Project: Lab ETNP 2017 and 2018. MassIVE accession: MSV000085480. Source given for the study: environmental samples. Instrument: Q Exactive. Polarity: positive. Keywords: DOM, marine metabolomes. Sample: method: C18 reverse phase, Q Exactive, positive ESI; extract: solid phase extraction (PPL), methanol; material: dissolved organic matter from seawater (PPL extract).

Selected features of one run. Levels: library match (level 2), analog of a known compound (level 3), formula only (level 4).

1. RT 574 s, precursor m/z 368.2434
weak (<5%): m/z 297.1845 [C20H25O2+ (H9NO3 lost)]	133.1016 [C10H13+]	147.1172 [C11H15+]	163.1491 [C12H19+]	203.1434 [C14H19O+]	259.1704	273.1839	91.0546	81.0703	218.1537
medium (5-25%): m/z 107.0857 [C8H11+]	327.1574	269.1912 [C19H25O+ (CH9NO4 lost)]	161.1332 [C12H17+]	95.0858 [C7H11+]	241.1961 [C18H25+]	336.1812	175.1487 [C13H19+]	119.0858 [C9H11+]	109.1014 [C8H13+]	231.1387	305.2118 [C19H29O3+ (CH5NO2 lost)]	271.2058 [C19H27O+ (CH7NO4 lost)]	121.1014 [C9H13+]	87.0442 [C4H7O2+]	159.1175 [C12H15+]	333.2465	171.1175 [C13H15+]	243.2106 [C18H27+]	273.1497 [C17H21O3+ (C3H13NO2 lost)]	201.1278 [C14H17O+]
strong (25-60%): m/z 315.1961 [C20H27O3+ (2 H2O + NH3 lost)]	287.2014 [C19H27O2+ (CH7NO3 lost)]	173.1328 [C13H17+]	351.2173 [C20H31O5+ (NH3 lost)]
very strong (>60%): m/z 333.2067 [C20H29O4+ (H2O + NH3 lost)]
Likely formula C20H30O5 ([M+NH4]+, ion C20H34NO5+). Confidence 0.98.

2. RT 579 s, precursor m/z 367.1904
weak (<5%): m/z 285.2221	99.0443 [C5H7O2+]	109.1013 [C8H13+]	105.0700 [C8H9+]	93.0702	95.0857	131.0856	105.0336	145.1015	107.0857	201.1280	173.1328	135.1169	171.1178	159.1170	123.1172	113.0963	331.2285	123.0807
medium (5-25%): m/z 85.1014 [C6H13+]	121.1014 [C9H13+]	163.1118 [C11H15O+]	225.0917 [C15H13O2+]	133.1014 [C10H13+]	193.1227 [C12H17O2+]	303.2326	349.1781	175.1119 [C12H15O+]	247.1698 [C16H23O2+]	147.1172 [C11H15+]	81.0700 [C6H9+]	119.0859 [C9H11+]	211.0764 [C14H11O2+]
strong (25-60%): m/z 181.1225 [C11H17O2+]	367.1880 [C23H27O4+ (precursor)]
very strong (>60%): m/z 187.0756 [C12H11O2+]
The ion is C23H27O4+. Confidence 0.99.

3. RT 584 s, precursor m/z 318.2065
weak (<5%): m/z 163.0759 [C10H11O2+]	157.1018 [C12H13+]	159.0802	181.1012	241.1229	133.1011	272.1727	213.1282	197.1327	143.0857	81.0702	245.1166	121.0650	135.0803	147.1164	171.0806	187.1118	161.0966	113.0598	107.0857	109.0650	147.0806	95.0857	173.0958	300.2017	121.1010
medium (5-25%): m/z 171.1170 [C13H15+]	301.1799 [C19H25O3+ (NH3 lost)]	199.1120 [C14H15O+]	185.0961 [C13H13O+]	255.1744 [C18H23O+ (CH5NO2 lost)]	186.1042	241.1590 [C17H21O+ (C2H7NO2 lost)]	119.0858 [C9H11+]	227.1076
very strong (>60%): m/z 283.1695 [C19H23O2+ (H2O + NH3 lost)]
The ion is C19H28NO3+. Confidence 1.00.

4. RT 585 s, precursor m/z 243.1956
medium (5-25%): m/z 111.1171 [C8H15+]	197.1900 [C13H25O+ (CH2O2 lost)]	93.0700 [C7H9+]	107.0856 [C8H11+]	147.1167 [C11H15+ (C3H12O3 lost)]	85.0649 [C5H9O+]	137.1326 [C10H17+]	135.1169	207.1743 [C14H23O+ (2 H2O lost)]	119.0855 [C9H11+]	99.0806 [C6H11O+]	111.0804 [C7H11O+]	225.1853 [C14H25O2+ (H2O lost)]	125.0959 [C8H13O+]	97.0649 [C6H9O+]	79.0545 [C6H7+]	105.0700 [C8H9+]	165.1641 [C12H21+ (C2H6O3 lost)]	151.1119	91.0543 [C7H7+]	197.1323	137.0963	161.1326 [C12H17+ (C2H10O3 lost)]	149.1329 [C11H17+ (C3H10O3 lost)]	226.0806
strong (25-60%): m/z 189.1638 [C14H21+ (3 H2O lost)]	123.1169 [C9H15+]	97.1013 [C7H13+]	83.0857 [C6H11+]	179.1796 [C13H23+ (CH2O2 + H2O lost)]	121.1013 [C9H13+]	133.1012 [C10H13+]
very strong (>60%): m/z 243.1960 [C14H27O3+ (precursor)]	109.1013 [C8H13+]	95.0856 [C7H11+]	81.0701 [C6H9+]
Level 3: related to the [M+H-H2O]+ ion of Brassylic acid, O=C(O)CCCCCCCCCCCC(=O)O, with +CH4 (+16.0313 Da). Ion formula C14H27O3+. Treat the relationship as a lead only.

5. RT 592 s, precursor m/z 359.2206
weak (<5%): m/z 323.2010 [C22H27O2+ (2 H2O lost)]	121.1014 [C9H13+]	95.0857 [C7H11+]	299.2009 [C20H27O2+ (C2H4O2 lost)]	107.0856 [C8H11+]	341.1756	295.2054 [C21H27O+ (CH2O2 + H2O lost)]	119.0858 [C9H11+]	145.1012 [C11H13+]	313.1790 [C20H25O3+ (C2H6O lost)]	111.0443 [C6H7O2+]	253.1957 [C19H25+]	295.1695 [C20H23O2+ (C2H8O2 lost)]	213.1641 [C16H21+]	281.1884	159.1169 [C12H15+]	239.1435 [C17H19O+]	281.1541 [C19H21O2+ (C3H10O2 lost)]	157.1015 [C12H13+]	171.1168 [C13H15+]	133.1014 [C10H13+]	109.1011 [C8H13+]	101.0599 [C5H9O2+]	123.1165 [C9H15+]	211.1478 [C16H19+]	199.1126 [C14H15O+]	175.1118 [C12H15O+]	129.0547 [C6H9O3+]	185.1327 [C14H17+]	201.1279 [C14H17O+]	201.0912 [C13H13O2+]	285.1862 [C19H25O2+ (C3H6O2 lost)]	225.1288
medium (5-25%): m/z 341.2116 [C22H29O3+ (H2O lost)]	313.2162 [C21H29O2+ (CH2O2 lost)]
very strong (>60%): m/z 359.2204 [C22H31O4+ (precursor)]
Best ion formula, uncertain: C22H31O4+. Confidence 0.60.

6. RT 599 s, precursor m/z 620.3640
weak (<5%): m/z 76.0714
medium (5-25%): m/z 203.1283 [C10H19O4+]	111.0807 [C7H11O+]	153.0913 [C9H13O2+]	171.1019 [C9H15O3+]	157.0864 [C8H13O3+]	107.0856 [C8H11+]	135.0805 [C9H11O+]	553.2994 [C29H45O10+ (CH9NO2 lost)]	397.2216 [C21H33O7+]	245.1386 [C12H21O5+]	109.1014 [C8H13+]	535.2947	93.0698 [C7H9+]	79.0546 [C6H7+]	139.0756 [C8H11O2+]	111.0734	231.1219	181.9712	366.9850	97.9563
strong (25-60%): m/z 83.0858 [C6H11+]	97.1013 [C7H13+]	415.2342 [C21H35O8+]	189.1121 [C9H17O4+]	585.3275 [C30H49O11+ (H2O + NH3 lost)]	429.2472 [C22H37O8+]	175.0971 [C8H15O4+]
very strong (>60%): m/z 227.1279 [C12H19O4+]	125.0962 [C8H13O+]	213.1120 [C11H17O4+]	383.2074 [C20H31O7+]	401.2164 [C20H33O8+]
Likely formula C30H50O12 ([M+NH4]+, ion C30H54NO12+). Class: Glycerolipids. Confidence 1.00.

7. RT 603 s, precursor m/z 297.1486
weak (<5%): m/z 223.1117 [C16H15O+ (C3H6O2 lost)]	279.2313	95.0854	297.1476 [C19H21O3+ (precursor)]	81.0700	121.1011	109.1011	207.0810	133.0647
strong (25-60%): m/z 222.1041 [C16H14O+•]	279.1382 [C19H19O2+ (H2O lost)]
very strong (>60%): m/z 251.1433 [C18H19O+ (CH2O2 lost)]
Likely formula C19H20O3 ([M+H]+, ion C19H21O3+). Confidence 0.73.
Structure candidates for C19H20O3 [M+H]+, most likely first: Cryptotanshinone, CC1COC2=C1C(=O)C(=O)c1c2ccc2c1CCCC2(C)C (23%); none of these (77%)

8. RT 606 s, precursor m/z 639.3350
weak (<5%): m/z 189.1124 [C9H17O4+]	107.0855 [C8H11+]	83.0857 [C6H11+]	135.0807 [C9H11O+]	203.1280 [C10H19O4+]	429.2499 [C22H37O8+]	171.1015 [C9H15O3+]	249.1107 [C12H18NaO4+]	153.0914 [C9H13O2+]
medium (5-25%): m/z 451.2307 [C22H36NaO8+]	225.1100 [C10H18NaO4+]	211.0944 [C9H16NaO4+]	437.2148 [C21H34NaO8+]	125.0963 [C8H13O+]	227.1282 [C12H19O4+]	97.1013 [C7H13+]
very strong (>60%): m/z 639.3359 [C31H52NaO12+ (precursor)]
Likely formula C31H52O12 ([M+Na]+, ion C31H52NaO12+). Class: Glycerolipids. Confidence 0.99.

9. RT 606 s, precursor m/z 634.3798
weak (<5%): m/z 379.2130	93.0699	259.1541	549.3085	143.1067	411.2388	81.0702	109.1014	111.0809	117.0697	585.3280	91.0543	298.3195	439.7589	456.0078	176.9940	87.9012	213.1105
medium (5-25%): m/z 153.0912 [C9H13O2+]	203.1279 [C10H19O4+]	107.0857 [C8H11+]	171.1019 [C9H15O3+]	135.0803 [C9H11O+]	245.1388 [C12H21O5+]	83.0857 [C6H11+]	567.3175 [C30H47O10+ (CH9NO2 lost)]	79.0543 [C6H7+]
strong (25-60%): m/z 189.1124 [C9H17O4+]	397.2225 [C21H33O7+]	97.1013 [C7H13+]	415.2331 [C21H35O8+]	599.3435 [C31H51O11+ (H2O + NH3 lost)]
very strong (>60%): m/z 227.1281 [C12H19O4+]	125.0962 [C8H13O+]	429.2488 [C22H37O8+]
Likely formula C31H52O12 ([M+NH4]+, ion C31H56NO12+). Confidence 0.99.

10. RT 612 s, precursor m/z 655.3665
weak (<5%): m/z 597.7485	271.2537
medium (5-25%): m/z 435.2364 [C22H36NaO7+]	211.0941 [C9H16NaO4+]	437.2104	227.1278 [C12H19O4+]	189.1123 [C9H17O4+]
strong (25-60%): m/z 655.3687 [C32H56NaO12+ (precursor)]
very strong (>60%): m/z 623.3420 [C31H52NaO11+ (CH4O lost)]
Likely formula C32H56O12 ([M+Na]+, ion C32H56NaO12+). Confidence 0.96.

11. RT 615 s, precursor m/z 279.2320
weak (<5%): m/z 161.1328 [C12H17+]
medium (5-25%): m/z 139.1118 [C9H15O+]	149.1328 [C11H17+]	121.1013 [C9H13+]	151.1119 [C10H15O+]	95.0857 [C7H11+]	261.2219 [C18H29O+ (H2O lost)]	149.0236	223.0754	135.1171 [C10H15+]	123.1170 [C9H15+]	193.1592 [C13H21O+ (C5H10O lost)]	107.0859 [C8H11+]	111.0805 [C7H11O+]	203.1799 [C15H23+ (C3H8O2 lost)]	173.1325	219.1742 [C15H23O+ (C3H8O lost)]	81.0704 [C6H9+]	167.0857	243.2115 [C18H27+ (2 H2O lost)]	251.0713	151.1482 [C11H19+]	119.0856 [C9H11+]	191.1431 [C13H19O+ (C5H12O lost)]	177.1280 [C12H17O+]	165.1270 [C11H17O+]	93.0700 [C7H9+]	195.0801	133.1015 [C10H13+]	147.1170 [C11H15+]	201.1642 [C15H21+ (C3H10O2 lost)]	111.1170 [C8H15+]
strong (25-60%): m/z 109.1014 [C8H13+]
very strong (>60%): m/z 279.2321 [C18H31O2+ (precursor)]	137.0963 [C9H13O+]	219.0574
The ion is C18H31O2+. Confidence 0.99.

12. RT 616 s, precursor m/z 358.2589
medium (5-25%): m/z 102.0551 [C4H8NO2+]	109.1015 [C8H13+]	317.2084	330.2087	81.0700 [C6H9+]	95.0857 [C7H11+]	126.1314	317.1740	340.2374	175.1478	75.9325
strong (25-60%): m/z 84.0445 [C4H6NO+]
very strong (>60%): m/z 148.0606 [C5H10NO4+]	130.0501 [C5H8NO3+]
C19H35NO5, [M+H]+, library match (level 2). SMILES C(CCCCCCCC)CCCCC(=O)NC(CCC(=O)O)C(=O)O The spectrum does not place double bonds or branches.

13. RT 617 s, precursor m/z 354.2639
medium (5-25%): m/z 159.1171 [C12H15+]	319.2272 [C20H31O3+ (H2O + NH3 lost)]	107.0858 [C8H11+]	247.1692	143.0860 [C11H11+]	305.2114 [C19H29O3+ (CH7NO lost)]	161.0966 [C11H13O+]	109.1014 [C8H13+]	185.1330 [C14H17+]	171.1175 [C13H15+]	81.0701 [C6H9+]	151.1120 [C10H15O+]	211.1487	337.2380 [C20H33O4+ (NH3 lost)]	177.0918 [C11H13O2+]	195.1173	175.1119 [C12H15O+]	251.1798 [C19H23+]	121.1014 [C9H13+]	111.0807 [C7H11O+]	157.1017 [C12H13+]	229.1587	183.1170 [C14H15+]	135.1176 [C10H15+]	163.1125 [C11H15O+]
strong (25-60%): m/z 145.1015 [C11H13+]	105.0701 [C8H9+]	301.2162 [C20H29O2+ (2 H2O + NH3 lost)]	269.1906 [C19H25O+ (CH11NO3 lost)]	261.1850 [C17H25O2+ (C3H11NO2 lost)]	133.1013 [C10H13+]	119.0857 [C9H11+]	93.0702 [C7H9+]	95.0858 [C7H11+]
very strong (>60%): m/z 287.2010 [C19H27O2+ (CH9NO2 lost)]	131.0858 [C10H11+]
Likely formula C20H32O4 ([M+NH4]+, ion C20H36NO4+). Confidence 0.98.

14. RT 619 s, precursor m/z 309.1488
weak (<5%): m/z 193.1225 [C12H17O2+]	175.1121 [C12H15O+]	262.0990	123.0806	253.1439	165.0544	133.1010	281.2124	87.0441	203.1064	161.0965	273.1270	121.1014	263.1434	179.1067	83.0858	137.0596	105.0701
medium (5-25%): m/z 221.1173 [C13H17O3+ (C7H4 lost)]	115.0391 [C5H7O3+]	85.0285 [C4H5O2+]
very strong (>60%): m/z 133.0649 [C9H9O+]	291.1382 [C20H19O2+ (H2O lost)]
The ion is C20H21O3+. Confidence 1.00.

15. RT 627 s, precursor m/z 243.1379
weak (<5%): m/z 99.0808 [C6H11O+]	129.8709	103.0542 [C8H7+]
medium (5-25%): m/z 151.0759 [C9H11O2+ (C7H8 lost)]	119.0858 [C9H11+]	145.1010 [C11H13+ (C5H6O2 lost)]	226.0815	171.1170 [C13H15+ (C3H4O2 lost)]	157.1014 [C12H13+ (C4H6O2 lost)]	81.0702 [C6H9+]	109.1013 [C8H13+]	95.0855 [C7H11+]	199.1487 [C15H19+ (CO2 lost)]	143.0853 [C11H11+]	159.1161 [C12H15+ (C4H4O2 lost)]	83.0857 [C6H11+]	187.1124 [C13H15O+ (C3H4O lost)]	85.0649 [C5H9O+]	83.0491 [C5H7O+]	185.1332 [C14H17+ (C2H2O2 lost)]	107.0856 [C8H11+]	193.1585	210.1416
strong (25-60%): m/z 183.1168 [C14H15+ (C2H4O2 lost)]	169.1018 [C13H13+ (C3H6O2 lost)]	165.0913 [C10H13O2+ (C6H6 lost)]	225.1650
very strong (>60%): m/z 105.0700 [C8H9+]	243.1392 [C16H19O2+ (precursor)]
The ion is C16H19O2+. Possibly formed in the source. Confidence 0.99.

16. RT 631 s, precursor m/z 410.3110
weak (<5%): m/z 127.1482 [C9H19+]	259.2267 [C15H31O3+]	151.0965 [C6H15O4+]	171.1746	410.3132 [C20H44NO7+ (precursor)]	195.1223	107.0702	87.0440	117.0911	270.7294	215.8993	92.9658	78.9598
medium (5-25%): m/z 85.1013 [C6H13+]	177.1122 [C8H17O4+]	215.2003 [C13H27O2+]
strong (25-60%): m/z 133.0860 [C6H13O3+]	365.2904 [C19H41O6+ (CH3NO lost)]	239.1491 [C10H23O6+]
very strong (>60%): m/z 89.0598 [C4H9O2+]
Likely formula C20H40O7 ([M+NH4]+, ion C20H44NO7+). Class: Carboxylic acids and derivatives. Confidence 0.91.
Structure candidates for C20H40O7 [M+NH4]+, most likely first: CCCCCCCCCOCCOCCOCCOCCOCCOC=O (in silico) (14%); none of these (86%)

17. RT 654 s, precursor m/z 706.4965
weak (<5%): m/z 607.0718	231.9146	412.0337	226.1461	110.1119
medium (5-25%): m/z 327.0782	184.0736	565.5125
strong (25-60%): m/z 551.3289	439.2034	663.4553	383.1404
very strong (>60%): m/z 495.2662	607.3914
No confident match or formula.

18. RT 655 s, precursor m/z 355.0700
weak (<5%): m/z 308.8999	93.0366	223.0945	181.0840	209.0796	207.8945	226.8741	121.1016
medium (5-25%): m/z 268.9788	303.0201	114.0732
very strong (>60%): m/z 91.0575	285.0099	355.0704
Not annotated.

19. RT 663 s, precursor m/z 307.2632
medium (5-25%): m/z 147.1171 [C11H15+]	135.1169 [C10H15+]	119.0858 [C9H11+]	121.1013 [C9H13+]	161.1327 [C12H17+]	187.1482	133.1012 [C10H13+]	191.1803 [C14H23+]	93.0700 [C7H9+]	105.0702 [C8H9+]	83.0859 [C6H11+]	261.2512	97.1012 [C7H13+]	217.1957 [C16H25+ (C4H10O2 lost)]	173.1327	201.1640	163.0572	145.1012 [C11H13+]	219.2099	189.1643 [C14H21+]	99.0804 [C6H11O+]
strong (25-60%): m/z 123.1169 [C9H15+]	89.0599	163.1485 [C12H19+]	149.1326 [C11H17+]	271.2425 [C20H31+ (2 H2O lost)]	307.2628 [C20H35O2+ (precursor)]	127.1117 [C8H15O+]	107.0857 [C8H11+]	153.1275 [C10H17O+]
very strong (>60%): m/z 81.0701 [C6H9+]	137.1327 [C10H17+]	203.1798 [C15H23+]	109.1012 [C8H13+]	289.2527 [C20H33O+ (H2O lost)]	95.0856 [C7H11+]
The ion is C20H35O2+. Confidence 1.00.
